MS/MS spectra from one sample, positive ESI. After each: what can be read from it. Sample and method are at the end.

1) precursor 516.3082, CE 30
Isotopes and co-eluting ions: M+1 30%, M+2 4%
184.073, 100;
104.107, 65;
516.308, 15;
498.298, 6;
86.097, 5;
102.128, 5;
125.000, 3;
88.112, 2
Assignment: lysophosphatidylcholine; LPC 18:4; C26H46NO7P; [M+H]+. Double-bond position and branching are not determined. Retention 1.5 min.
Fragment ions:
- 516.308 = C26H47NO7P+ precursor
- 498.298 = C26H45NO6P+ (H2O lost)
- 184.073 = C5H15NO4P+
- 104.107 = C5H14NO+
- 102.128 = C6H16N+
- 86.097 = C5H12N+

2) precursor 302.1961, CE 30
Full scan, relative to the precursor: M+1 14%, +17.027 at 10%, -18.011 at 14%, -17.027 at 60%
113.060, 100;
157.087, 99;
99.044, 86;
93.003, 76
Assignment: The ion is C15H28NO5+. Estimated probability 0.92. Retention 1.5 min.
Fragment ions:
- 113.060 = C6H9O2+ (C9H19NO3 lost)
- 99.044 = C5H7O2+

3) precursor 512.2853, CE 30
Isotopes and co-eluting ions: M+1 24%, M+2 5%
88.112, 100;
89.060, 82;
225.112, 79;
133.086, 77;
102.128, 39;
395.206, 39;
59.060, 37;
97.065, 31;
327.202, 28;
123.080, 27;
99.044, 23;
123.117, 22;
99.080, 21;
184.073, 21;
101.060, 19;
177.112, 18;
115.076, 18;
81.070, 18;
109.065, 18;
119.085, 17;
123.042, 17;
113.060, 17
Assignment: Tentative composition C26H42NO9+. Estimated probability 0.81. Retention 1.6 min.
Fragment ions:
- 395.206 = C21H31O7+ (C5H11NO2 lost)
- 327.202 = C14H31O8+ (C12H11NO lost)
- 225.112 = C12H17O4+
- 184.073 = C9H12O4+•
- 177.112 = C8H17O4+
- 133.086 = C6H13O3+
- 123.117 = C9H15+
- 123.080 = C8H11O+
- 119.085 = C9H11+
- 115.076 = C6H11O2+
- 113.060 = C6H9O2+
- 109.065 = C7H9O+
- 101.060 = C5H9O2+
- 99.080 = C6H11O+
- 99.044 = C5H7O2+
- 97.065 = C6H9O+
- 89.060 = C4H9O2+
- 81.070 = C6H9+

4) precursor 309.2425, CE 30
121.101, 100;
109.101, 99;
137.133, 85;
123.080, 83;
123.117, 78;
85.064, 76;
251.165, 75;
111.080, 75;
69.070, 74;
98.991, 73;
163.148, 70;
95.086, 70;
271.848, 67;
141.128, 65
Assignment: The ion is C19H33O3+. Estimated probability 0.97. Retention 1.6 min.
Fragment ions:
- 251.165 = C15H23O3+ (C4H10 lost)
- 163.148 = C12H19+ (C7H14O3 lost)
- 141.128 = C9H17O+ (C10H16O2 lost)
- 137.133 = C10H17+ (C9H16O3 lost)
- 123.117 = C9H15+ (C10H18O3 lost)
- 123.080 = C8H11O+ (C11H22O2 lost)
- 121.101 = C9H13+ (C10H20O3 lost)
- 111.080 = C7H11O+ (C12H22O2 lost)
- 109.101 = C8H13+
- 95.086 = C7H11+
- 85.064 = C5H9O+
- 69.070 = C5H9+
Chance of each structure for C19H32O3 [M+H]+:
- CC1(OC=O)CCC2C(C)(CCC3C(C)(C)CCCC32C)O1, p=0.17
- none of these, p=0.83

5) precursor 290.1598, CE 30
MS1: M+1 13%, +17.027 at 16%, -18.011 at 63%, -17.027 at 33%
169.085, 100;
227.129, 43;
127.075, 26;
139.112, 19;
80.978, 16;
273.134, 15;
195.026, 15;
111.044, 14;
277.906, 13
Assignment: The ion is C13H24NO6+. Estimated probability 0.92. Retention 1.6 min.
Fragment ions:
- 169.085 = C9H13O3+ (C4H11NO3 lost)
- 139.112 = C9H15O+ (C4H9NO5 lost)
- 127.075 = C7H11O2+ (C6H13NO4 lost)
- 111.044 = C6H7O2+ (C7H17NO4 lost)

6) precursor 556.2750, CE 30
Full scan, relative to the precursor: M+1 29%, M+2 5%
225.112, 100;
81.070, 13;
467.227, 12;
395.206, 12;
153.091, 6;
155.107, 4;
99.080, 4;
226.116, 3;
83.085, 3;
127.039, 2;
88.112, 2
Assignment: Ion C27H42NO11+, likely [M+NH4]+ of C27H38O11; structure open. Class: Carboxylic acids and derivatives. Estimated probability 0.86. Retention 1.5 min.
Fragment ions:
- 467.227 = C24H35O9+ (C3H7NO2 lost)
- 395.206 = C21H31O7+ (C6H11NO4 lost)
- 225.112 = C12H17O4+
- 155.107 = C9H15O2+
- 153.091 = C9H13O2+
- 99.080 = C6H11O+
- 81.070 = C6H9+
Chance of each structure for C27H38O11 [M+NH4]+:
- C=CC(=O)OCC(CC)(COCCC(=O)OCC(CC)(COC(=O)C=C)COC(=O)C=C)COC(=O)C=C, p=0.46
- C=CC(=O)OCCC(=O)OCC(CC)(COCC(CC)(COC(=O)C=C)COC(=O)C=C)COC(=O)C=C (in silico), p=0.04
- none of these, p=0.50

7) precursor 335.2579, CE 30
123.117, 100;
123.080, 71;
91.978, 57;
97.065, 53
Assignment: The ion is C21H35O3+. Estimated probability 0.91. Retention 1.5 min.
Fragment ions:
- 123.117 = C9H15+
- 123.080 = C8H11O+
- 97.065 = C6H9O+

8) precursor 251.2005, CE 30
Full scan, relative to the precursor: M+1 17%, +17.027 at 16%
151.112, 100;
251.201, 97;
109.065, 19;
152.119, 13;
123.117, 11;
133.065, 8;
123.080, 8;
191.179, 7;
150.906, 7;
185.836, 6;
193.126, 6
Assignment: The ion is C16H27O2+. Estimated probability 0.99. Retention 1.6 min.
Fragment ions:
- 251.201 = C16H27O2+ precursor
- 191.179 = C14H23+ (C2H4O2 lost)
- 151.112 = C10H15O+ (C6H12O lost)
- 133.065 = C9H9O+ (C7H18O lost)
- 123.117 = C9H15+ (C7H12O2 lost)
- 123.080 = C8H11O+ (C8H16O lost)
- 109.065 = C7H9O+ (C9H18O lost)

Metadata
Acquired on: Thermo Orbitrap ID-X Tribrid
Method: positive mode lipidomics, C18
Run type: pooled QC
Sample: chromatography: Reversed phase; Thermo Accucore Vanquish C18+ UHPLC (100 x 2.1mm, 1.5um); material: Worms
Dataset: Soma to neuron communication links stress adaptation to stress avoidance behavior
